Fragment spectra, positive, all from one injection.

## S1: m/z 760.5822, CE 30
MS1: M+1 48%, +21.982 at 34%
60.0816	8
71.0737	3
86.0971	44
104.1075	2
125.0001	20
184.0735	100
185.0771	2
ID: [M+H]+ of PC 34:1, C42H82NO8P (rule-based lipid annotation). Only the total of carbons and double bonds is known. RT 13.7 min.
Peak assignments: m/z 60.0816 C3H10N+; m/z 86.0971 C5H12N+; m/z 125.0001 C2H6O4P+; m/z 184.0735 C5H15NO4P+

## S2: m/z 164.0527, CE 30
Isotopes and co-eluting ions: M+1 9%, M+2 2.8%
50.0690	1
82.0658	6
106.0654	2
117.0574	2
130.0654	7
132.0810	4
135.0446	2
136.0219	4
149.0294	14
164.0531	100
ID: Likely formula C9H9NS ([M+H]+, ion C9H10NS+). Confidence 0.85. RT 13.7 min.
Possible structures for C9H9NS [M+H]+ (probability): 2-ethyl-1,3-benzothiazole, CCc1nc2ccccc2s1 (21%); not listed (79%)
Peak assignments: m/z 82.0658 C5H8N+ (C4H2S lost); m/z 106.0654 C7H8N+ (C2H2S lost); m/z 117.0574 C8H7N+•; m/z 130.0654 C9H8N+ (H2S lost); m/z 132.0810 C9H10N+ (S lost); m/z 136.0219 C7H6NS+ (C2H4 lost); m/z 149.0294 C8H7NS+•; m/z 164.0531 precursor

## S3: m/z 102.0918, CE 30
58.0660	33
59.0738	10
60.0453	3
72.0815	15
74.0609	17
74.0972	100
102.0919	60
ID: Ion formula C5H12NO+; adduct and structure open. Confidence 0.94. RT 13.7 min.
Peak assignments: m/z 58.0660 C3H8N+ (C2H4O lost); m/z 72.0815 C4H10N+ (CH2O lost); m/z 74.0609 C3H8NO+ (C2H4 lost); m/z 74.0972 C4H12N+ (CO lost); m/z 102.0919 precursor

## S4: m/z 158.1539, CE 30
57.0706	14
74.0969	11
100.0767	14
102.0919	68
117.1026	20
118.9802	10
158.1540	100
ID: Likely formula C9H19NO ([M+H]+, ion C9H20NO+). Confidence 0.96. RT 13.7 min.
Possible structures for C9H19NO [M+H]+ (probability): isovaleryl diethylamide, CCN(CC)C(=O)CC(C)C (8%); N,N-diethylpentanamide, CCCCC(=O)N(CC)CC (4%); N-(2-methylpropyl)pentanamide, CCCCC(=O)NCC(C)C (3%); not listed (85%)
Peak assignments: m/z 57.0706 C4H9+; m/z 74.0969 C4H12N+ (C5H8O lost); m/z 100.0767 C5H10NO+ (C4H10 lost); m/z 102.0919 C5H12NO+ (C4H8 lost); m/z 158.1540 precursor

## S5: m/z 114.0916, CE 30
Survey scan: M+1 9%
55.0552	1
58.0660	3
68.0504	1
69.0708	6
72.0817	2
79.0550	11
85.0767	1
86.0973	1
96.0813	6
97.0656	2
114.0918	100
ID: Caprolactam, C6H11NO, [M+H]+, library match (level 2). SMILES O=C1CCCCCN1 Ambiguous: Cyclohexanone oxime (ON=C1CCCCC1) fits too. (Lactams). RT 13.7 min.
Peak assignments: m/z 68.0504 C4H6N+ (C2H6O lost); m/z 69.0708 C5H9+ (CH3NO lost); m/z 72.0817 C4H10N+ (C2H2O lost); m/z 79.0550 C6H7+ (H2O + NH3 lost); m/z 86.0973 C5H12N+ (CO lost); m/z 96.0813 C6H10N+ (H2O lost); m/z 97.0656 C6H9O+ (NH3 lost); m/z 114.0918 precursor

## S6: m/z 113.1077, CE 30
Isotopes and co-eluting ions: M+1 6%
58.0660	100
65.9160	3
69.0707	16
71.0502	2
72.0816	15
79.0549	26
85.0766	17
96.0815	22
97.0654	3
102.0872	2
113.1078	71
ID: Likely formula C6H12N2 ([M+H]+, ion C6H13N2+). Confidence 0.73. RT 13.7 min.
Peak assignments: m/z 58.0660 C3H8N+ (C3H5N lost); m/z 69.0707 C5H9+ (CH4N2 lost); m/z 72.0816 C4H10N+ (C2H3N lost); m/z 85.0766 C4H9N2+ (C2H4 lost); m/z 96.0815 C6H10N+ (NH3 lost); m/z 113.1078 precursor

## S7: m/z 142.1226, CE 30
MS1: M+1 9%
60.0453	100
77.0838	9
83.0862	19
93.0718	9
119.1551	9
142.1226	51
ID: Ion formula C8H16NO+; adduct and structure open. Confidence 0.98. RT 13.7 min.
Possible structures for C8H15NO [M+H]+ (probability): N-Cyclohexylacetamide, CC(=O)NC1CCCCC1 (47%); (NE)-N-(1-cyclohexylethylidene)hydroxylamine, CC(=NO)C1CCCCC1 (5%); not listed (48%)
Peak assignments: m/z 60.0453 C2H6NO+ (C6H10 lost); m/z 83.0862 C6H11+ (C2H5NO lost); m/z 142.1226 precursor

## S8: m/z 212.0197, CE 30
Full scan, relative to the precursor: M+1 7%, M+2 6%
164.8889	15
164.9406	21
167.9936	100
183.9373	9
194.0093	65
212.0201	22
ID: Likely formula C9H9NOS2 ([M+H]+, ion C9H10NOS2+). Class: Benzothiazoles. Confidence 0.96. RT 13.8 min.
Possible structures for C9H9NOS2 [M+H]+ (probability): 2-(1,3-benzothiazol-2-ylsulfanyl)ethanol, OCCSc1nc2ccccc2s1 (39%); 1-(1,3-benzothiazol-2-ylsulfanyl)ethanol, CC(O)Sc1nc2ccccc2s1 (15%); 3-(1-hydroxyethyl)-1,3-benzothiazole-2-thione, CC(O)n1c(=S)sc2ccccc21 (5%); not listed (41%)
Peak assignments: m/z 167.9936 C7H6NS2+ (C2H4O lost); m/z 194.0093 C9H8NS2+ (H2O lost); m/z 212.0201 precursor

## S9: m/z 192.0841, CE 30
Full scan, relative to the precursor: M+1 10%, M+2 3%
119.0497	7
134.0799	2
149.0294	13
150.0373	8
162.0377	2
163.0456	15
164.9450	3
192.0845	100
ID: Ion formula C11H14NS+; adduct and structure open. Confidence 0.99. RT 13.8 min.
Peak assignments: m/z 149.0294 C8H7NS+•; m/z 150.0373 C8H8NS+ (C3H6 lost); m/z 162.0377 C9H8NS+ (C2H6 lost); m/z 163.0456 C9H9NS+•; m/z 192.0845 precursor

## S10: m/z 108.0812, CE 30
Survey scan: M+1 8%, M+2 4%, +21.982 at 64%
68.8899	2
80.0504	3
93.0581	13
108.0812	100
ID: Ion formula C7H10N+; adduct and structure open. Confidence 0.92. RT 13.8 min.
Possible structures for C7H9N [M+H]+ (probability): 3-ethylpyridine, CCc1cccnc1 (37%); 4-Methylaniline, Cc1ccc(N)cc1 (10%); N-Methylaniline, CNc1ccccc1 (7%); not listed (46%)
Peak assignments: m/z 80.0504 C5H6N+ (C2H4 lost); m/z 93.0581 C6H7N+•; m/z 108.0812 precursor

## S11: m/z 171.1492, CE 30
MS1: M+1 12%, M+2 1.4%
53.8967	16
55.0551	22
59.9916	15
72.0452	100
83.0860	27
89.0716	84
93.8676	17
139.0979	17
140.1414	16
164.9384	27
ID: Likely formula C9H18N2O ([M+H]+, ion C9H19N2O+). Confidence 0.94. RT 13.8 min.
Possible structures for C9H18N2O [M+H]+ (probability): 3-Cyclohexyl-1,1-dimethylurea, CN(C)C(=O)NC1CCCCC1 (25%); not listed (75%)
Peak assignments: m/z 55.0551 C4H7+; m/z 72.0452 C3H6NO+ (C6H13N lost); m/z 83.0860 C6H11+ (C3H8N2O lost); m/z 89.0716 C3H9N2O+ (C6H10 lost)

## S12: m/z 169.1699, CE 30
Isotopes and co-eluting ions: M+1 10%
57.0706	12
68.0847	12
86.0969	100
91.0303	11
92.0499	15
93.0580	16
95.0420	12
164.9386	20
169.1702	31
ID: Ion formula C10H21N2+; adduct and structure open. Confidence 0.99. RT 13.8 min.
Peak assignments: m/z 57.0706 C4H9+; m/z 86.0969 C5H12N+ (C5H9N lost); m/z 169.1702 precursor

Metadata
Organism or sample type: Homo sapiens
Acquired on: Thermo Q Exactive Orbitrap
Material: cultured cells
Method: positive mode, reversed phase
Strain: 5637 bladder cancer cell line
Time: 24 h
Treatment: normoxia (control)
Sample metadata: sample source: 5637 cells
Dataset: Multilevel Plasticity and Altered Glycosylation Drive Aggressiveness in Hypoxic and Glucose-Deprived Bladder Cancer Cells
